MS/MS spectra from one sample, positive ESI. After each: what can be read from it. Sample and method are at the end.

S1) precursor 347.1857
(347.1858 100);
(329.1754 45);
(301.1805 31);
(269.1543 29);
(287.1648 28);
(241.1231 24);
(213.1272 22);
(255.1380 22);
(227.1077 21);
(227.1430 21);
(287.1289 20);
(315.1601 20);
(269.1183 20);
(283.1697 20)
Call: Composition C20H27O5+; not identified further. (p = 1.00). RT 484 s.
Annotated peaks: 347.1858 C20H27O5+ (precursor); 329.1754 C20H25O4+ loss of H2O; 315.1601 C19H23O4+ loss of CH4O; 301.1805 C19H25O3+ loss of CH2O2; 287.1648 C18H23O3+ loss of C2H4O2; 287.1289 C17H19O4+ loss of C3H8O; 283.1697 C19H23O2+ loss of CH2O2 + H2O; 269.1543 C18H21O2+ loss of C2H6O3; 269.1183 C17H17O3+ loss of C3H10O2; 255.1380 C17H19O2+ loss of C3H8O3; 241.1231 C16H17O2+; 227.1430 C16H19O+; 227.1077 C15H15O2+; 213.1272 C15H17O+

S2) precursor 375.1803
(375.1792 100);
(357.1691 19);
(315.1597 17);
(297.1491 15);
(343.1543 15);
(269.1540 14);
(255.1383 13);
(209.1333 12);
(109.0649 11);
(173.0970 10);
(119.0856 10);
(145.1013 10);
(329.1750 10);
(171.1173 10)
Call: Composition C21H27O6+; not identified further. (p = 1.00). RT 484 s.
Annotated peaks: 375.1792 C21H27O6+ (precursor); 357.1691 C21H25O5+ loss of H2O; 343.1543 C20H23O5+ loss of CH4O; 329.1750 C20H25O4+ loss of CH2O2; 315.1597 C19H23O4+ loss of C2H4O2; 297.1491 C19H21O3+ loss of C2H6O3; 269.1540 C18H21O2+; 255.1383 C17H19O2+; 209.1333 C16H17+; 173.0970 C12H13O+; 171.1173 C13H15+; 145.1013 C11H13+; 119.0856 C9H11+; 109.0649 C7H9O+

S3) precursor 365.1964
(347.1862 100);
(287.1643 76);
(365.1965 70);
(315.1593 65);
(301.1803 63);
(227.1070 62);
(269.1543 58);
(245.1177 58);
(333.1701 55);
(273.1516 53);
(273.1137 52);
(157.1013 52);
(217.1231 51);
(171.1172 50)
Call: Ion C20H29O6+, likely [M+H]+ of C20H28O6; structure open. (p = 0.90). RT 485 s.
Annotated peaks: 365.1965 C20H29O6+ (precursor); 347.1862 C20H27O5+ loss of H2O; 333.1701 C19H25O5+ loss of CH4O; 315.1593 C19H23O4+ loss of CH6O2; 301.1803 C19H25O3+ loss of CH2O2 + H2O; 287.1643 C18H23O3+ loss of C2H6O3; 269.1543 C18H21O2+ loss of C2H8O4; 245.1177 C15H17O3+; 217.1231 C14H17O2+; 171.1172 C13H15+; 157.1013 C12H13+

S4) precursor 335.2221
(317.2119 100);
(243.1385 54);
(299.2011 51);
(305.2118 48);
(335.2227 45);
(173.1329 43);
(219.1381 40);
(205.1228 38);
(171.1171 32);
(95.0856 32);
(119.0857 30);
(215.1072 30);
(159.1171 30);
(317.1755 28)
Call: Composition C20H31O4+; not identified further. (p = 1.00). RT 485 s.
Annotated peaks: 335.2227 C20H31O4+ (precursor); 317.2119 C20H29O3+ loss of H2O; 305.2118 C19H29O3+ loss of CH2O; 299.2011 C20H27O2+ loss of 2 H2O; 219.1381 C14H19O2+; 205.1228 C13H17O2+; 173.1329 C13H17+; 171.1171 C13H15+; 159.1171 C12H15+; 119.0857 C9H11+; 95.0856 C7H11+

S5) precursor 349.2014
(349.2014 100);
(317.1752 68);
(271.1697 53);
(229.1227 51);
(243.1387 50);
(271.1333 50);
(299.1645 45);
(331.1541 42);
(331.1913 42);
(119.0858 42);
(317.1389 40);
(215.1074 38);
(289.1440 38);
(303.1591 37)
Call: Composition C20H29O5+; not identified further. (p = 1.00). RT 488 s.
Annotated peaks: 349.2014 C20H29O5+ (precursor); 331.1913 C20H27O4+ loss of H2O; 317.1752 C19H25O4+ loss of CH4O; 303.1591 C18H23O4+ loss of C2H6O; 299.1645 C19H23O3+ loss of CH6O2; 289.1440 C17H21O4+ loss of C3H8O; 271.1697 C18H23O2+ loss of C2H6O3; 271.1333 C17H19O3+ loss of C3H10O2; 243.1387 C16H19O2+; 229.1227 C15H17O2+; 215.1074 C14H15O2+; 119.0858 C9H11+

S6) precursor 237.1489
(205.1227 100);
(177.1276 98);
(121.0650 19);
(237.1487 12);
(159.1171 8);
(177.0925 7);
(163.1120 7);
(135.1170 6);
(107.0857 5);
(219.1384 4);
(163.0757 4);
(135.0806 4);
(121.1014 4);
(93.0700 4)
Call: Ion C14H21O3+, likely [M+H]+ of C14H20O3; structure open. (p = 0.92). RT 490 s.
Annotated peaks: 237.1487 C14H21O3+ (precursor); 219.1384 C14H19O2+ loss of H2O; 205.1227 C13H17O2+ loss of CH4O; 177.1276 C12H17O+ loss of C2H4O2; 163.1120 C11H15O+ loss of C3H6O2; 163.0757 C10H11O2+ loss of C4H10O; 159.1171 C12H15+ loss of C2H6O3; 135.1170 C10H15+; 121.0650 C8H9O+; 107.0857 C8H11+

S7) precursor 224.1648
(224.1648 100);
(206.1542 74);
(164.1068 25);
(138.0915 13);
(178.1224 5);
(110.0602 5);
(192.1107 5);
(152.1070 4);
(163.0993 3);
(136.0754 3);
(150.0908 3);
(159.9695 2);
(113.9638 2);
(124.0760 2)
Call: Ion C13H22NO2+, likely [M+H]+ of C13H21NO2; structure open. (p = 0.84). RT 496 s.
Annotated peaks: 224.1648 C13H22NO2+ (precursor); 206.1542 C13H20NO+ loss of H2O; 178.1224 C11H16NO+ loss of C2H6O; 164.1068 C10H14NO+ loss of C3H8O; 152.1070 C9H14NO+ loss of C4H8O; 138.0915 C8H12NO+ loss of C5H10O; 110.0602 C6H8NO+

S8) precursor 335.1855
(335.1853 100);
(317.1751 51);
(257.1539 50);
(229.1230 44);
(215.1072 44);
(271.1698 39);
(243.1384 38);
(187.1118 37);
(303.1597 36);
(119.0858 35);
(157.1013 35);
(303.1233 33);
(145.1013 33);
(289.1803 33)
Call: Composition C19H27O5+; not identified further. (p = 1.00). RT 497 s.
Annotated peaks: 335.1853 C19H27O5+ (precursor); 317.1751 C19H25O4+ loss of H2O; 303.1597 C18H23O4+ loss of CH4O; 289.1803 C18H25O3+ loss of CH2O2; 271.1698 C18H23O2+ loss of CH2O2 + H2O; 257.1539 C17H21O2+ loss of C2H6O3; 243.1384 C16H19O2+ loss of C3H8O3; 229.1230 C15H17O2+; 215.1072 C14H15O2+; 187.1118 C13H15O+; 157.1013 C12H13+; 145.1013 C11H13+; 119.0858 C9H11+

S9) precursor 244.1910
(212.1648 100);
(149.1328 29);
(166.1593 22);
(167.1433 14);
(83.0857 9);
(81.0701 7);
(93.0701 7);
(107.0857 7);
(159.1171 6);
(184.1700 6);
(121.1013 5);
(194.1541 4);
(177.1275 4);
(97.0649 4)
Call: Ion C13H26NO3+, likely [M+H]+ of C13H25NO3; structure open. Likely class: Fatty Acyls. (p = 1.00). RT 500 s.
Annotated peaks: 212.1648 C12H22NO2+ loss of CH4O; 194.1541 C12H20NO+ loss of CH6O2; 184.1700 C11H22NO+ loss of C2H4O2; 177.1275 C12H17O+ loss of CH9NO2; 167.1433 C11H19O+ loss of C2H7NO2; 166.1593 C11H20N+ loss of C2H6O3; 159.1171 C12H15+ loss of CH11NO3; 149.1328 C11H17+ loss of C2H9NO3; 121.1013 C9H13+; 107.0857 C8H11+; 93.0701 C7H9+; 83.0857 C6H11+; 81.0701 C6H9+

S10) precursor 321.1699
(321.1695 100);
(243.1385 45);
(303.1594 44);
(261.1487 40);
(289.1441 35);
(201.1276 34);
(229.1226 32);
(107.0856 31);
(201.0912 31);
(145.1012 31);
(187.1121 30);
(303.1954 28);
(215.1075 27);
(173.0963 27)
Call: Composition C18H25O5+; not identified further. (p = 1.00). RT 503 s.
Annotated peaks: 321.1695 C18H25O5+ (precursor); 303.1594 C18H23O4+ loss of H2O; 289.1441 C17H21O4+ loss of CH4O; 261.1487 C16H21O3+ loss of C2H4O2; 243.1385 C16H19O2+ loss of C2H6O3; 229.1226 C15H17O2+ loss of C3H8O3; 215.1075 C14H15O2+; 201.1276 C14H17O+; 201.0912 C13H13O2+; 187.1121 C13H15O+; 173.0963 C12H13O+; 145.1012 C11H13+; 107.0856 C8H11+

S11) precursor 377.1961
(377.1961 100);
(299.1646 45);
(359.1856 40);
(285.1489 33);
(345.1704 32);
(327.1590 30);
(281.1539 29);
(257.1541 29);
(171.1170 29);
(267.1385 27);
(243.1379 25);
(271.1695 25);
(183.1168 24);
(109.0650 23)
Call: Ion C21H29O6+, likely [M+H]+ of C21H28O6; structure open. Likely class: Prenol lipids. (p = 0.84). RT 504 s.
Annotated peaks: 377.1961 C21H29O6+ (precursor); 359.1856 C21H27O5+ loss of H2O; 345.1704 C20H25O5+ loss of CH4O; 327.1590 C20H23O4+ loss of CH6O2; 299.1646 C19H23O3+ loss of C2H6O3; 285.1489 C18H21O3+ loss of C3H8O3; 281.1539 C19H21O2+ loss of C2H8O4; 271.1695 C18H23O2+; 267.1385 C18H19O2+; 257.1541 C17H21O2+; 243.1379 C16H19O2+; 183.1168 C14H15+; 171.1170 C13H15+; 109.0650 C7H9O+

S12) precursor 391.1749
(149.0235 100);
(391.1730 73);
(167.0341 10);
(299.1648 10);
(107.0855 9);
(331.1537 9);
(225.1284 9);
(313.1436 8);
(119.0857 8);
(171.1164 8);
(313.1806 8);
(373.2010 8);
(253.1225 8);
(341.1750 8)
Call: No annotation. RT 505 s.

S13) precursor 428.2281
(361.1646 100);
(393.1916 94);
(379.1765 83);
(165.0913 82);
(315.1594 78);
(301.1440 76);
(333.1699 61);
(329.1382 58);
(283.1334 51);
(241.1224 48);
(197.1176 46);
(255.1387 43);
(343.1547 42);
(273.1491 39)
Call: Ion C21H34NO8+, likely [M+NH4]+ of C21H30O8; structure open. (p = 0.96). RT 506 s.
Annotated peaks: 393.1916 C21H29O7+ loss of H2O + NH3; 379.1765 C20H27O7+ loss of CH7NO; 361.1646 C20H25O6+ loss of CH9NO2; 343.1547 C20H23O5+ loss of CH11NO3; 333.1699 C19H25O5+ loss of C2H9NO3; 329.1382 C19H21O5+ loss of C2H13NO3; 315.1594 C19H23O4+; 301.1440 C18H21O4+; 283.1334 C18H19O3+; 197.1176 C11H17O3+; 165.0913 C10H13O2+

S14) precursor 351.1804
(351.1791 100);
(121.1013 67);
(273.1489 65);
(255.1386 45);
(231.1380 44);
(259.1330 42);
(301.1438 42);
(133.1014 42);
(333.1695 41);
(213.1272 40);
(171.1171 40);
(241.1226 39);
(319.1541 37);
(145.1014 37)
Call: Composition C19H27O6+; not identified further. (p = 1.00). RT 507 s.
Annotated peaks: 351.1791 C19H27O6+ (precursor); 333.1695 C19H25O5+ loss of H2O; 319.1541 C18H23O5+ loss of CH4O; 301.1438 C18H21O4+ loss of CH6O2; 273.1489 C17H21O3+ loss of C2H6O3; 259.1330 C16H19O3+ loss of C3H8O3; 255.1386 C17H19O2+ loss of C2H8O4; 241.1226 C16H17O2+; 231.1380 C15H19O2+; 213.1272 C15H17O+; 171.1171 C13H15+; 145.1014 C11H13+; 133.1014 C10H13+; 121.1013 C9H13+

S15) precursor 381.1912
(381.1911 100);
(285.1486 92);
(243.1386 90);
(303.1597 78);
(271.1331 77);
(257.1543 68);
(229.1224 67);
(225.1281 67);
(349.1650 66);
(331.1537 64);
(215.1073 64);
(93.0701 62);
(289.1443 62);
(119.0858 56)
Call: Ion C20H29O7+, likely [M+H]+ of C20H28O7; structure open. (p = 0.94). RT 508 s.
Annotated peaks: 381.1911 C20H29O7+ (precursor); 349.1650 C19H25O6+ loss of CH4O; 331.1537 C19H23O5+ loss of CH6O2; 303.1597 C18H23O4+ loss of C2H6O3; 289.1443 C17H21O4+ loss of C3H8O3; 285.1486 C18H21O3+ loss of C2H8O4; 271.1331 C17H19O3+; 257.1543 C17H21O2+; 243.1386 C16H19O2+; 229.1224 C15H17O2+; 215.1073 C14H15O2+; 119.0858 C9H11+; 93.0701 C7H9+

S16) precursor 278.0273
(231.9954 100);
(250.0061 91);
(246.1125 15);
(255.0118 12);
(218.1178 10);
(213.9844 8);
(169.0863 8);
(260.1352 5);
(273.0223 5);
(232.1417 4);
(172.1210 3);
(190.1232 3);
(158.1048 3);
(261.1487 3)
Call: No annotation. RT 508 s.

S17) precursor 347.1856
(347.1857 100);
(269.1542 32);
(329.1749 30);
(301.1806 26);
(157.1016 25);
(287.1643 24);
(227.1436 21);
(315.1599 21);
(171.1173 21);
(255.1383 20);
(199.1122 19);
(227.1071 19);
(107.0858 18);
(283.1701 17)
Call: Composition C20H27O5+; not identified further. (p = 1.00). RT 509 s.
Annotated peaks: 347.1857 C20H27O5+ (precursor); 329.1749 C20H25O4+ loss of H2O; 315.1599 C19H23O4+ loss of CH4O; 301.1806 C19H25O3+ loss of CH2O2; 287.1643 C18H23O3+ loss of C2H4O2; 283.1701 C19H23O2+ loss of CH2O2 + H2O; 269.1542 C18H21O2+ loss of C2H6O3; 255.1383 C17H19O2+ loss of C3H8O3; 227.1436 C16H19O+; 227.1071 C15H15O2+; 199.1122 C14H15O+; 171.1173 C13H15+; 157.1016 C12H13+; 107.0858 C8H11+

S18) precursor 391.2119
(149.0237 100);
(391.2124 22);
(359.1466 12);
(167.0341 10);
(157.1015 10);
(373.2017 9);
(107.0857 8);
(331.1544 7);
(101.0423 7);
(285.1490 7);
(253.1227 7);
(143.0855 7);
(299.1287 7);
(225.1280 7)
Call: Composition C22H31O6+; not identified further. (p = 1.00). RT 520 s.
Annotated peaks: 391.2124 C22H31O6+ (precursor); 373.2017 C22H29O5+ loss of H2O; 331.1544 C19H23O5+ loss of C3H8O; 285.1490 C18H21O3+; 225.1280 C16H17O+; 167.0341 C8H7O4+; 157.1015 C12H13+; 149.0237 C8H5O3+; 143.0855 C11H11+; 107.0857 C8H11+

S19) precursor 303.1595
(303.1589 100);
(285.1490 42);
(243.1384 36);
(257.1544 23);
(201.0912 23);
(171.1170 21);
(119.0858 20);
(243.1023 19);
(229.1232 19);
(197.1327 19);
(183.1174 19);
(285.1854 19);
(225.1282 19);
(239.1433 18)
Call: Composition C18H23O4+; not identified further. (p = 1.00). RT 525 s.
Annotated peaks: 303.1589 C18H23O4+ (precursor); 285.1490 C18H21O3+ loss of H2O; 257.1544 C17H21O2+ loss of CH2O2; 243.1384 C16H19O2+ loss of C2H4O2; 243.1023 C15H15O3+ loss of C3H8O; 239.1433 C17H19O+ loss of CH2O2 + H2O; 229.1232 C15H17O2+ loss of C3H6O2; 225.1282 C16H17O+ loss of C2H6O3; 201.0912 C13H13O2+; 197.1327 C15H17+; 183.1174 C14H15+; 171.1170 C13H15+; 119.0858 C9H11+

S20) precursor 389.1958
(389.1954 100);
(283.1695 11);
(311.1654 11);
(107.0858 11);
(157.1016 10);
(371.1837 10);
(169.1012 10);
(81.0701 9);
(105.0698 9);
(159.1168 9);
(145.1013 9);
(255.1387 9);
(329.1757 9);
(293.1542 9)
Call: Composition C22H29O6+; not identified further. (p = 1.00). RT 530 s.
Annotated peaks: 389.1954 C22H29O6+ (precursor); 329.1757 C20H25O4+ loss of C2H4O2; 311.1654 C20H23O3+ loss of C2H6O3; 293.1542 C20H21O2+ loss of C2H8O4; 283.1695 C19H23O2+; 255.1387 C17H19O2+; 169.1012 C13H13+; 159.1168 C12H15+; 157.1016 C12H13+; 145.1013 C11H13+; 107.0858 C8H11+; 105.0698 C8H9+; 81.0701 C6H9+

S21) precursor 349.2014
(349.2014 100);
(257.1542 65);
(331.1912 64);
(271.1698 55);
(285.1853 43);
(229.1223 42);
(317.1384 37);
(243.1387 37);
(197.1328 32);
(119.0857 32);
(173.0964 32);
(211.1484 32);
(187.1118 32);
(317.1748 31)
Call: Composition C20H29O5+; not identified further. (p = 1.00). RT 534 s.
Annotated peaks: 349.2014 C20H29O5+ (precursor); 331.1912 C20H27O4+ loss of H2O; 317.1748 C19H25O4+ loss of CH4O; 285.1853 C19H25O2+ loss of CH2O2 + H2O; 271.1698 C18H23O2+ loss of C2H6O3; 257.1542 C17H21O2+ loss of C3H8O3; 243.1387 C16H19O2+; 229.1223 C15H17O2+; 211.1484 C16H19+; 197.1328 C15H17+; 187.1118 C13H15O+; 173.0964 C12H13O+; 119.0857 C9H11+

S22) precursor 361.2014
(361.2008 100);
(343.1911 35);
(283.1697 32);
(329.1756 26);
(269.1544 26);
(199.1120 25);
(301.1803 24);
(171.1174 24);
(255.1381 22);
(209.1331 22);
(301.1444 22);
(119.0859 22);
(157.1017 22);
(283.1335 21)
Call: Composition C21H29O5+; not identified further. (p = 1.00). RT 537 s.
Annotated peaks: 361.2008 C21H29O5+ (precursor); 343.1911 C21H27O4+ loss of H2O; 329.1756 C20H25O4+ loss of CH4O; 301.1803 C19H25O3+ loss of C2H4O2; 301.1444 C18H21O4+ loss of C3H8O; 283.1697 C19H23O2+ loss of C2H6O3; 283.1335 C18H19O3+ loss of C3H10O2; 269.1544 C18H21O2+ loss of C3H8O3; 255.1381 C17H19O2+; 209.1331 C16H17+; 199.1120 C14H15O+; 171.1174 C13H15+; 157.1017 C12H13+; 119.0859 C9H11+

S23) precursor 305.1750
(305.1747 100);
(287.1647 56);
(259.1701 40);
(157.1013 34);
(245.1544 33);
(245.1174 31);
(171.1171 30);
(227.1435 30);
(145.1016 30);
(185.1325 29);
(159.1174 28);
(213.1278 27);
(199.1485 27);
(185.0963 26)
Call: Composition C18H25O4+; not identified further. (p = 1.00). RT 542 s.
Annotated peaks: 305.1747 C18H25O4+ (precursor); 287.1647 C18H23O3+ loss of H2O; 259.1701 C17H23O2+ loss of CH2O2; 245.1544 C16H21O2+ loss of C2H4O2; 245.1174 C15H17O3+ loss of C3H8O; 227.1435 C16H19O+ loss of C2H6O3; 213.1278 C15H17O+ loss of C3H8O3; 199.1485 C15H19+; 185.1325 C14H17+; 185.0963 C13H13O+; 171.1171 C13H15+; 159.1174 C12H15+; 157.1013 C12H13+; 145.1016 C11H13+

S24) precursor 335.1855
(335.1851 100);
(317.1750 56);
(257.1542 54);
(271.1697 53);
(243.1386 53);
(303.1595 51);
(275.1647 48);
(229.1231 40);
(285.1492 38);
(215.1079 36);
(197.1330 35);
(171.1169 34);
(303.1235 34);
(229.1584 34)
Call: Composition C19H27O5+; not identified further. (p = 1.00). RT 543 s.
Annotated peaks: 335.1851 C19H27O5+ (precursor); 317.1750 C19H25O4+ loss of H2O; 303.1595 C18H23O4+ loss of CH4O; 285.1492 C18H21O3+ loss of CH6O2; 275.1647 C17H23O3+ loss of C2H4O2; 271.1697 C18H23O2+ loss of CH2O2 + H2O; 257.1542 C17H21O2+ loss of C2H6O3; 243.1386 C16H19O2+ loss of C3H8O3; 229.1584 C16H21O+; 229.1231 C15H17O2+; 215.1079 C14H15O2+; 197.1330 C15H17+; 171.1169 C13H15+

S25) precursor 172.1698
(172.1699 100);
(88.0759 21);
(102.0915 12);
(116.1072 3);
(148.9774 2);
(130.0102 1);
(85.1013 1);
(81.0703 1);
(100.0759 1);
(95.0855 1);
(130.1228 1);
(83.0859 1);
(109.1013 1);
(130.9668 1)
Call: Ion C10H22NO+, likely [M+H]+ of C10H21NO; structure open. (p = 1.00). RT 543 s.
Annotated peaks: 172.1699 C10H22NO+ (precursor); 116.1072 C6H14NO+ loss of C4H8; 102.0915 C5H12NO+ loss of C5H10; 88.0759 C4H10NO+ loss of C6H12; 85.1013 C6H13+ loss of C4H9NO
Chance of each structure for C10H21NO [M+H]+: Decanamide, CCCCCCCCCC(N)=O: 0.20; none of these: 0.80

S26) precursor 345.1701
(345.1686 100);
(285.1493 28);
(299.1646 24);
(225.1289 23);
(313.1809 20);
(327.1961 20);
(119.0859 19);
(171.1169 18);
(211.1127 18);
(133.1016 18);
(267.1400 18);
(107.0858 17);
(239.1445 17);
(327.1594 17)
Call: Composition C20H25O5+; not identified further. (p = 1.00). RT 546 s.
Annotated peaks: 345.1686 C20H25O5+ (precursor); 327.1594 C20H23O4+ loss of H2O; 299.1646 C19H23O3+ loss of CH2O2; 285.1493 C18H21O3+ loss of C2H4O2; 211.1127 C15H15O+; 171.1169 C13H15+; 133.1016 C10H13+; 119.0859 C9H11+; 107.0858 C8H11+

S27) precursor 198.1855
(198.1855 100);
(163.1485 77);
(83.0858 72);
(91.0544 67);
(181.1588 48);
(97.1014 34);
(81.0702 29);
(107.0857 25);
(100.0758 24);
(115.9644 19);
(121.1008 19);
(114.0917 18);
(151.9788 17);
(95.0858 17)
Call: Composition C12H24NO+; not identified further. (p = 1.00). RT 548 s.
Annotated peaks: 198.1855 C12H24NO+ (precursor); 181.1588 C12H21O+ loss of NH3; 163.1485 C12H19+ loss of H2O + NH3; 121.1008 C9H13+ loss of C3H11NO; 114.0917 C6H12NO+ loss of C6H12; 107.0857 C8H11+ loss of C4H13NO; 100.0758 C5H10NO+ loss of C7H14; 97.1014 C7H13+; 95.0858 C7H11+; 91.0544 C7H7+; 83.0858 C6H11+; 81.0702 C6H9+

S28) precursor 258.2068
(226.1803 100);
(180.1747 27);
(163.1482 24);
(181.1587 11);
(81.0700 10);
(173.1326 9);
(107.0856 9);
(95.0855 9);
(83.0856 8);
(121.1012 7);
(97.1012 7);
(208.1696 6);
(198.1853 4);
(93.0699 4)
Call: Ion C14H28NO3+, likely [M+H]+ of C14H27NO3; structure open. Likely class: Fatty Acyls. (p = 0.99). RT 549 s.
Annotated peaks: 226.1803 C13H24NO2+ loss of CH4O; 208.1696 C13H22NO+ loss of CH6O2; 198.1853 C12H24NO+ loss of C2H4O2; 181.1587 C12H21O+ loss of C2H7NO2; 180.1747 C12H22N+ loss of C2H6O3; 173.1326 C13H17+ loss of CH11NO3; 163.1482 C12H19+ loss of C2H9NO3; 121.1012 C9H13+; 107.0856 C8H11+; 97.1012 C7H13+; 95.0855 C7H11+; 93.0699 C7H9+; 83.0856 C6H11+; 81.0700 C6H9+
Chance of each structure for C14H27NO3 [M+H]+: COC(=O)CCCCCCCCCCCC(N)=O (in silico): 0.09; 14-amino-14-oxotetradecanoic acid, NC(=O)CCCCCCCCCCCCC(=O)O (in silico): 0.03; none of these: 0.88

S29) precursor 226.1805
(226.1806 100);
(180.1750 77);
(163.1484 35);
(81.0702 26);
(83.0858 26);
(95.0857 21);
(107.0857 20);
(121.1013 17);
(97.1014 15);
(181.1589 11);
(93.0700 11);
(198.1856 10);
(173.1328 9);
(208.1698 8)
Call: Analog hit: Brassylic acid | O=C(O)CCCCCCCCCCCC(=O)O | [M+H-H2O]+ | delta -0.9840 | +HN -O. That gives C13H24NO2+. Likely change: O replaced by NH (such as acid to amide). The link is tentative. May be an in-source fragment of S28. RT 549 s.
Annotated peaks: 226.1806 C13H24NO2+ (precursor); 208.1698 C13H22NO+ loss of H2O; 181.1589 C12H21O+ loss of CH3NO; 180.1750 C12H22N+ loss of CH2O2; 173.1328 C13H17+ loss of 2 H2O + NH3; 163.1484 C12H19+ loss of CH5NO2; 121.1013 C9H13+; 107.0857 C8H11+; 97.1014 C7H13+; 95.0857 C7H11+; 93.0700 C7H9+; 83.0858 C6H11+; 81.0702 C6H9+

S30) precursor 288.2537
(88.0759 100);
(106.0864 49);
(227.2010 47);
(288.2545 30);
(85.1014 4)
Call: C16H33NO3, seen as [M+H]+. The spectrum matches Lauryl diethanolamide, CCCCCCCCCCCC(=O)N(CCO)CCO (MSI level 2). Branching and double-bond position are not determined by this spectrum. Compound class: Lipids and lipid-like molecules > Fatty Acyls. RT 550 s.
Annotated peaks: 288.2545 C16H34NO3+ (precursor); 227.2010 C14H27O2+ loss of C2H7NO; 106.0864 C4H12NO2+; 88.0759 C4H10NO+; 85.1014 C6H13+

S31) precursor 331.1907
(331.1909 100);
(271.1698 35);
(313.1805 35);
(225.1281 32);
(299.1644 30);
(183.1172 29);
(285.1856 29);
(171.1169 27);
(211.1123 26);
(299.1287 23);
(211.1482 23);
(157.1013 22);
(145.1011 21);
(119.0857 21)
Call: Composition C20H27O4+; not identified further. (p = 1.00). RT 553 s.
Annotated peaks: 331.1909 C20H27O4+ (precursor); 313.1805 C20H25O3+ loss of H2O; 299.1644 C19H23O3+ loss of CH4O; 285.1856 C19H25O2+ loss of CH2O2; 271.1698 C18H23O2+ loss of C2H4O2; 225.1281 C16H17O+; 211.1482 C16H19+; 211.1123 C15H15O+; 183.1172 C14H15+; 171.1169 C13H15+; 157.1013 C12H13+; 145.1011 C11H13+; 119.0857 C9H11+

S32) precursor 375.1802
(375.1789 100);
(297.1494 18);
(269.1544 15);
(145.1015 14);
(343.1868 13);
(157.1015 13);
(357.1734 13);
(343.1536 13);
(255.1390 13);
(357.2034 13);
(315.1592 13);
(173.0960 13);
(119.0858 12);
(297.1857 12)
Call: Composition C21H27O6+; not identified further. (p = 0.99). RT 553 s.
Annotated peaks: 375.1789 C21H27O6+ (precursor); 343.1536 C20H23O5+ loss of CH4O; 315.1592 C19H23O4+ loss of C2H4O2; 297.1857 C20H25O2+ loss of CH2O4; 297.1494 C19H21O3+ loss of C2H6O3; 269.1544 C18H21O2+; 255.1390 C17H19O2+; 173.0960 C12H13O+; 157.1015 C12H13+; 145.1015 C11H13+; 119.0858 C9H11+

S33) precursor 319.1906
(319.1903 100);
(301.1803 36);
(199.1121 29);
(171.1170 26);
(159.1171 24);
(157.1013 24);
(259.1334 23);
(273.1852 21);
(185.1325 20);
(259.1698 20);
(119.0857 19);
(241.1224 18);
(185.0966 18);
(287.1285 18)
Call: Composition C19H27O4+; not identified further. (p = 0.99). RT 553 s.
Annotated peaks: 319.1903 C19H27O4+ (precursor); 301.1803 C19H25O3+ loss of H2O; 273.1852 C18H25O2+ loss of CH2O2; 259.1698 C17H23O2+ loss of C2H4O2; 259.1334 C16H19O3+ loss of C3H8O; 241.1224 C16H17O2+ loss of C3H10O2; 199.1121 C14H15O+; 185.1325 C14H17+; 185.0966 C13H13O+; 171.1170 C13H15+; 159.1171 C12H15+; 157.1013 C12H13+; 119.0857 C9H11+

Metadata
Source given for the study: environmental samples
Mass spectrometer: Q Exactive
Sample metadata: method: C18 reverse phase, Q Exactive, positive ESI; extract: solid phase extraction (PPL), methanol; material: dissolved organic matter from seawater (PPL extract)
Title: Lab ETNP 2017 and 2018
Accession: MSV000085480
